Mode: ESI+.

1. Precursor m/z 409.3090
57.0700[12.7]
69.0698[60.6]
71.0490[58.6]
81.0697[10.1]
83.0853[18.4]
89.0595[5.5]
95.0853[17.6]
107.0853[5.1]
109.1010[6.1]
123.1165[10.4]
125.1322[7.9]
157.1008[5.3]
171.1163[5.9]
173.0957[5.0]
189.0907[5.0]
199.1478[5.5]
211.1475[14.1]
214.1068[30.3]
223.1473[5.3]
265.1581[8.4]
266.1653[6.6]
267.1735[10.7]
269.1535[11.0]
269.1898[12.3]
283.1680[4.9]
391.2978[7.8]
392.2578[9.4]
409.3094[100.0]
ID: Composition C28H41O2+; not identified further. tR 8.2 min.
Peaks: 57.0700 C4H9+ | 69.0698 C5H9+ | 71.0490 C4H7O+ | 81.0697 C6H9+ | 83.0853 C6H11+ | 95.0853 C7H11+ | 107.0853 C8H11+ | 109.1010 C8H13+ | 123.1165 C9H15+ | 125.1322 C9H17+ | 157.1008 C12H13+ | 171.1163 C13H15+ | 173.0957 C12H13O+ | 189.0907 C12H13O2+ | 199.1478 C15H19+ | 211.1475 C16H19+ | 223.1473 C17H19+ | 265.1581 C19H21O+ | 266.1653 C19H22O+• | 267.1735 C19H23O+ | 269.1535 C18H21O2+ | 269.1898 C19H25O+ | 283.1680 C19H23O2+ | 391.2978 C28H39O+ | 409.3094 precursor

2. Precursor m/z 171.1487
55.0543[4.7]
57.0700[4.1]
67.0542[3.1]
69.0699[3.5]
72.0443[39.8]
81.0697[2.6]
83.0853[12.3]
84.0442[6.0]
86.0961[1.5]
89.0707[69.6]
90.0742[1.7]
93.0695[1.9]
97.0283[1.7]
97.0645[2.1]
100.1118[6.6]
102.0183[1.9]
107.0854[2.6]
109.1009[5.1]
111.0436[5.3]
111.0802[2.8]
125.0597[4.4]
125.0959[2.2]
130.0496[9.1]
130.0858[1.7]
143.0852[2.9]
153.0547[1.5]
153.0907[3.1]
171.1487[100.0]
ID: Ion C9H19N2O+, likely [M+H]+ of C9H18N2O; structure open. tR 8.2 min.
Peaks: 55.0543 C4H7+ | 57.0700 C4H9+ | 67.0542 C5H7+ | 69.0699 C5H9+ | 72.0443 C3H6NO+ | 83.0853 C6H11+ | 84.0442 C4H6NO+ | 89.0707 C3H9N2O+ | 100.1118 C6H14N+ | 109.1009 C8H13+ | 171.1487 precursor
Structure candidates for C9H18N2O [M+H]+, most likely first: 3-Cyclohexyl-1,1-dimethylurea, CN(C)C(=O)NC1CCCCC1, p=0.14 | not listed, p=0.86

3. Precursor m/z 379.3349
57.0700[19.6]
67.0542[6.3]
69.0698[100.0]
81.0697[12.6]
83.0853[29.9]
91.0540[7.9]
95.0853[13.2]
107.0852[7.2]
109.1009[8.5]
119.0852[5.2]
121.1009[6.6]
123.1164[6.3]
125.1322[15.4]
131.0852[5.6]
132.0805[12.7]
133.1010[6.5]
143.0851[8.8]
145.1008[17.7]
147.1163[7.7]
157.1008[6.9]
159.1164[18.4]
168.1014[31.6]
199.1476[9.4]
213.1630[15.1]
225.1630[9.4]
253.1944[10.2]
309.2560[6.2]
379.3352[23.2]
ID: Composition C28H43+; not identified further. tR 8.2 min.
Peaks: 57.0700 C4H9+ | 67.0542 C5H7+ | 69.0698 C5H9+ | 81.0697 C6H9+ | 83.0853 C6H11+ | 91.0540 C7H7+ | 95.0853 C7H11+ | 107.0852 C8H11+ | 109.1009 C8H13+ | 119.0852 C9H11+ | 121.1009 C9H13+ | 123.1164 C9H15+ | 125.1322 C9H17+ | 131.0852 C10H11+ | 133.1010 C10H13+ | 143.0851 C11H11+ | 145.1008 C11H13+ | 147.1163 C11H15+ | 157.1008 C12H13+ | 159.1164 C12H15+ | 199.1476 C15H19+ | 213.1630 C16H21+ | 225.1630 C17H21+ | 253.1944 C19H25+ | 309.2560 C23H33+ | 379.3352 precursor
Structure candidates, most likely first: Ergosterol, CC(C)C(C)C=CC(C)C1CCC2C3=CC=C4CC(O)CCC4(C)C3CCC21C as [M+H-H2O]+, p=0.26 | CC(C)C(C)C=CC(C)C1CCC2C3C(O)C=C4CC(O)CCC4(C)C3CCC12C as [M+H-2H2O]+, p=0.08 | CC1=C(C=CC2=CCCC3(C)C2CCC3C(C)C=CC(C)C(C)C)CC(O)CC1 as [M+H-H2O]+, p=0.04 | ergosta-7,22-diene-3beta,6beta-diol, CC(C)C(C)C=CC(C)C1CCC2C3=CC(O)C4CC(O)CCC4(C)C3CCC21C as [M+H-2H2O]+, p=0.03 | not listed, p=0.59

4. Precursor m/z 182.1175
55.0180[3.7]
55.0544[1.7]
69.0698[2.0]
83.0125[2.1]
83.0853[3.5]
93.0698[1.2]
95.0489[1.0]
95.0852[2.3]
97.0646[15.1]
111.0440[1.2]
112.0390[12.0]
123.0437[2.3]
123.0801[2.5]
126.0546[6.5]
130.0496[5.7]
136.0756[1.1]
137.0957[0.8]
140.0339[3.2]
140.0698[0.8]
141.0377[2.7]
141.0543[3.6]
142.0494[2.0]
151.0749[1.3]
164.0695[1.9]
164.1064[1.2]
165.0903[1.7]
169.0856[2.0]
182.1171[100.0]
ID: Composition C10H16NO2+; not identified further. tR 8.3 min.
Peaks: 55.0180 C3H3O+ | 55.0544 C4H7+ | 69.0698 C5H9+ | 83.0125 C4H3O2+ | 83.0853 C6H11+ | 93.0698 C7H9+ | 95.0489 C6H7O+ | 95.0852 C7H11+ | 97.0646 C6H9O+ | 111.0440 C6H7O2+ | 112.0390 C5H6NO2+ | 123.0437 C7H7O2+ | 123.0801 C8H11O+ | 126.0546 C6H8NO2+ | 136.0756 C8H10NO+ | 137.0957 C9H13O+ | 140.0698 C7H10NO2+ | 151.0749 C9H11O2+ | 164.1064 C10H14NO+ | 165.0903 C10H13O2+ | 182.1171 precursor

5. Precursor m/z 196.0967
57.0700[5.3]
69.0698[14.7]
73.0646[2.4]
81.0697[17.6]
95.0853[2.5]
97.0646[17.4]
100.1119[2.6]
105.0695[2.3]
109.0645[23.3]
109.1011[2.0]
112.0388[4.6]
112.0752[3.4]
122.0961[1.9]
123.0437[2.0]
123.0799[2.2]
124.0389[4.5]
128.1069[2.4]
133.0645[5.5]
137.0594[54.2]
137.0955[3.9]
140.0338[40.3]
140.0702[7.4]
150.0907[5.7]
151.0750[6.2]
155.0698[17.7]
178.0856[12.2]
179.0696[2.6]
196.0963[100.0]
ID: Composition C10H14NO3+; not identified further. tR 8.3 min.
Peaks: 57.0700 C4H9+ | 69.0698 C5H9+ | 73.0646 C4H9O+ | 81.0697 C6H9+ | 95.0853 C7H11+ | 97.0646 C6H9O+ | 105.0695 C8H9+ | 109.0645 C7H9O+ | 112.0388 C5H6NO2+ | 112.0752 C6H10NO+ | 123.0799 C8H11O+ | 124.0389 C6H6NO2+ | 133.0645 C9H9O+ | 137.0594 C8H9O2+ | 137.0955 C9H13O+ | 140.0338 C6H6NO3+ | 140.0702 C7H10NO2+ | 150.0907 C9H12NO+ | 151.0750 C9H11O2+ | 155.0698 C8H11O3+ | 178.0856 C10H12NO2+ | 179.0696 C10H11O3+ | 196.0963 precursor

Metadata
Source: Alternaria
Instrument: Q Exactive
Preparation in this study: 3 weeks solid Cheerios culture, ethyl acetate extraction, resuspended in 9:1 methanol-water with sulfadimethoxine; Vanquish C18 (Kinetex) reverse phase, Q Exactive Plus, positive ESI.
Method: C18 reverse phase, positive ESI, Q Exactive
Extract: ethyl acetate
Time: 3 weeks
Material: fungal culture extract
Title: Chemical and Genetic Fungal Diversity
MassIVE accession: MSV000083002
